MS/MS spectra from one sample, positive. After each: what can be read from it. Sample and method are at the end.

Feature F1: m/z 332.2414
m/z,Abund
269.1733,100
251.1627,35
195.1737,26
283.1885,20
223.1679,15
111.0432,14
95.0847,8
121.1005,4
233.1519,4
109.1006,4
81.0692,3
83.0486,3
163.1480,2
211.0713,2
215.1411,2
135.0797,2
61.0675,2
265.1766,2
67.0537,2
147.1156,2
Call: C17H34NO5+; most likely C17H30O5 as [M+NH4]+. No structure assigned. RT 9.8 min.
Peak formulas, by exact mass: 95.0847: C7H11+; 111.0432: C6H7O2+; 121.1005: C9H13+; 195.1737: C13H23O+ (C4H11NO4 lost); 223.1679: C14H23O2+ (C3H11NO3 lost); 233.1519: C15H21O2+ (C2H13NO3 lost); 251.1627: C15H23O3+ (C2H11NO2 lost); 269.1733: C15H25O4+ (C2H9NO lost); 283.1885: C16H27O4+ (CH7NO lost)

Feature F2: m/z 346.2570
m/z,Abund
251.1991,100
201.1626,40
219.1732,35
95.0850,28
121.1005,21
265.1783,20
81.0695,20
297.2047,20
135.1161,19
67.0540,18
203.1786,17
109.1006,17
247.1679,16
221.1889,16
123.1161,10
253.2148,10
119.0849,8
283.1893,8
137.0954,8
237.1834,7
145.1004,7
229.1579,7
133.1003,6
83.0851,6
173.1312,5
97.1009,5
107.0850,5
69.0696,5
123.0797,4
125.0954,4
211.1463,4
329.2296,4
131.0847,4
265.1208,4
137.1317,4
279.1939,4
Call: Composition C18H36NO5+; not identified further. RT 9.8 min.
Peak formulas, by exact mass: 67.0540: C5H7+; 69.0696: C5H9+; 81.0695: C6H9+; 83.0851: C6H11+; 95.0850: C7H11+; 97.1009: C7H13+; 107.0850: C8H11+; 109.1006: C8H13+; 119.0849: C9H11+; 121.1005: C9H13+; 123.0797: C8H11O+; 123.1161: C9H15+; 125.0954: C8H13O+; 131.0847: C10H11+; 133.1003: C10H13+; 135.1161: C10H15+; 137.0954: C9H13O+; 137.1317: C10H17+; 145.1004: C11H13+; 173.1312: C13H17+ (C5H19NO5 lost); 201.1626: C15H21+ (C3H15NO5 lost); 203.1786: C15H23+ (C3H13NO5 lost); 219.1732: C15H23O+ (C3H13NO4 lost); 221.1889: C15H25O+ (C3H11NO4 lost); 229.1579: C16H21O+ (C2H15NO4 lost); 237.1834: C15H25O2+ (C3H11NO3 lost); 247.1679: C16H23O2+ (C2H13NO3 lost); 251.1991: C16H27O2+ (C2H9NO3 lost); 253.2148: C16H29O2+ (C2H7NO3 lost); 265.1783: C16H25O3+ (C2H11NO2 lost); 283.1893: C16H27O4+ (C2H9NO lost); 297.2047: C17H29O4+ (CH7NO lost); 329.2296: C18H33O5+ (NH3 lost)

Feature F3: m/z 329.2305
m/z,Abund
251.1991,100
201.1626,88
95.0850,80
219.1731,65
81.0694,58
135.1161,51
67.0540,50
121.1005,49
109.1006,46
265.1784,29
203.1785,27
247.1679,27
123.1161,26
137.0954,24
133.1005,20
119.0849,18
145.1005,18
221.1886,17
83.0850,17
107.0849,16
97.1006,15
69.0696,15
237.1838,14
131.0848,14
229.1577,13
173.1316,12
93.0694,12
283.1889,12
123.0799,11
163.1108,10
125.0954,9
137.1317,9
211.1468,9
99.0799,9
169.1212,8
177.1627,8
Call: Composition C18H33O5+; not identified further. RT 9.8 min.
Peak formulas, by exact mass: 67.0540: C5H7+; 69.0696: C5H9+; 81.0694: C6H9+; 83.0850: C6H11+; 93.0694: C7H9+; 95.0850: C7H11+; 97.1006: C7H13+; 99.0799: C6H11O+; 107.0849: C8H11+; 109.1006: C8H13+; 119.0849: C9H11+; 121.1005: C9H13+; 123.0799: C8H11O+; 123.1161: C9H15+; 125.0954: C8H13O+; 131.0848: C10H11+ (C8H22O5 lost); 133.1005: C10H13+ (C8H20O5 lost); 135.1161: C10H15+ (C8H18O5 lost); 137.0954: C9H13O+ (C9H20O4 lost); 137.1317: C10H17+ (C8H16O5 lost); 145.1005: C11H13+ (C7H20O5 lost); 163.1108: C11H15O+ (C7H18O4 lost); 169.1212: C10H17O2+ (C8H16O3 lost); 173.1316: C13H17+ (C5H16O5 lost); 177.1627: C13H21+ (C5H12O5 lost); 201.1626: C15H21+ (C3H12O5 lost); 203.1785: C15H23+ (C3H10O5 lost); 211.1468: C16H19+ (C2H14O5 lost); 219.1731: C15H23O+ (C3H10O4 lost); 221.1886: C15H25O+ (C3H8O4 lost); 229.1577: C16H21O+ (C2H12O4 lost); 237.1838: C15H25O2+ (C3H8O3 lost); 247.1679: C16H23O2+ (C2H10O3 lost); 251.1991: C16H27O2+ (C2H6O3 lost); 265.1784: C16H25O3+ (C2H8O2 lost); 283.1889: C16H27O4+ (C2H6O lost)

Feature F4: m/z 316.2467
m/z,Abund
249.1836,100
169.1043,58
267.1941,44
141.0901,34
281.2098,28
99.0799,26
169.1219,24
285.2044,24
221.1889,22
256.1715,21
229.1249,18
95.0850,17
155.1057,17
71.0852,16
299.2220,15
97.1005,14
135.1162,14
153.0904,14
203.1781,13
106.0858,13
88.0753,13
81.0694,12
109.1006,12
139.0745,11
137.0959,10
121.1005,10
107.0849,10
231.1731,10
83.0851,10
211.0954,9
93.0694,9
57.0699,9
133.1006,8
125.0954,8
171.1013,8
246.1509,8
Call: C17H34NO4+; most likely C17H30O4 as [M+NH4]+. No structure assigned. RT 9.8 min.
Peak formulas, by exact mass: 57.0699: C4H9+; 71.0852: C5H11+; 81.0694: C6H9+; 83.0851: C6H11+; 93.0694: C7H9+; 95.0850: C7H11+; 97.1005: C7H13+; 99.0799: C6H11O+; 107.0849: C8H11+; 109.1006: C8H13+; 121.1005: C9H13+ (C8H21NO4 lost); 125.0954: C8H13O+ (C9H21NO3 lost); 133.1006: C10H13+ (C7H21NO4 lost); 135.1162: C10H15+ (C7H19NO4 lost); 137.0959: C9H13O+ (C8H21NO3 lost); 139.0745: C8H11O2+ (C9H23NO2 lost); 141.0901: C8H13O2+ (C9H21NO2 lost); 153.0904: C9H13O2+ (C8H21NO2 lost); 155.1057: C9H15O2+ (C8H19NO2 lost); 169.1219: C10H17O2+ (C7H17NO2 lost); 171.1013: C9H15O3+ (C8H19NO lost); 203.1781: C15H23+ (C2H11NO4 lost); 221.1889: C15H25O+ (C2H9NO3 lost); 231.1731: C16H23O+ (CH11NO3 lost); 249.1836: C16H25O2+ (CH9NO2 lost); 267.1941: C16H27O3+ (CH7NO lost); 281.2098: C17H29O3+ (H2O + NH3 lost); 285.2044: C16H29O4+ (CH5N lost)

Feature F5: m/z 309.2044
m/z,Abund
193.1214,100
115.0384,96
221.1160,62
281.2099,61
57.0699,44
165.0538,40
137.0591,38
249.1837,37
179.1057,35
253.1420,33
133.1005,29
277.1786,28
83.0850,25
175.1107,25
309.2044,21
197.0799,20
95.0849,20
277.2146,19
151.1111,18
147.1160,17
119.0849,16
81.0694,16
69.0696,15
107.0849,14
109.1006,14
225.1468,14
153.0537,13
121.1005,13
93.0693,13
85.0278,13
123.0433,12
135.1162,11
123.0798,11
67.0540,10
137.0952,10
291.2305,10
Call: Composition C18H29O4+; not identified further. RT 9.8 min.
Peak formulas, by exact mass: 57.0699: C4H9+; 67.0540: C5H7+; 69.0696: C5H9+; 81.0694: C6H9+; 83.0850: C6H11+; 85.0278: C4H5O2+; 93.0693: C7H9+; 95.0849: C7H11+; 107.0849: C8H11+; 109.1006: C8H13+; 115.0384: C5H7O3+ (C13H22O lost); 119.0849: C9H11+ (C9H18O4 lost); 121.1005: C9H13+ (C9H16O4 lost); 123.0433: C7H7O2+ (C11H22O2 lost); 123.0798: C8H11O+ (C10H18O3 lost); 133.1005: C10H13+ (C8H16O4 lost); 135.1162: C10H15+ (C8H14O4 lost); 137.0591: C8H9O2+ (C10H20O2 lost); 137.0952: C9H13O+ (C9H16O3 lost); 147.1160: C11H15+ (C7H14O4 lost); 151.1111: C10H15O+ (C8H14O3 lost); 153.0537: C8H9O3+ (C10H20O lost); 165.0538: C9H9O3+ (C9H20O lost); 175.1107: C12H15O+ (C6H14O3 lost); 179.1057: C11H15O2+ (C7H14O2 lost); 193.1214: C12H17O2+ (C6H12O2 lost); 197.0799: C10H13O4+ (C8H16 lost); 221.1160: C13H17O3+ (C5H12O lost); 225.1468: C13H21O3+ (C5H8O lost); 249.1837: C16H25O2+ (C2H4O2 lost); 253.1420: C14H21O4+ (C4H8 lost); 277.1786: C17H25O3+ (CH4O lost); 281.2099: C17H29O3+ (CO lost); 309.2044: C18H29O4+ precursor

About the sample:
Source given for the study: environmental samples
Material: algae extract 15% in marine DOM
Method: laboratory 30
Extract: PPL solid-phase extraction
Study: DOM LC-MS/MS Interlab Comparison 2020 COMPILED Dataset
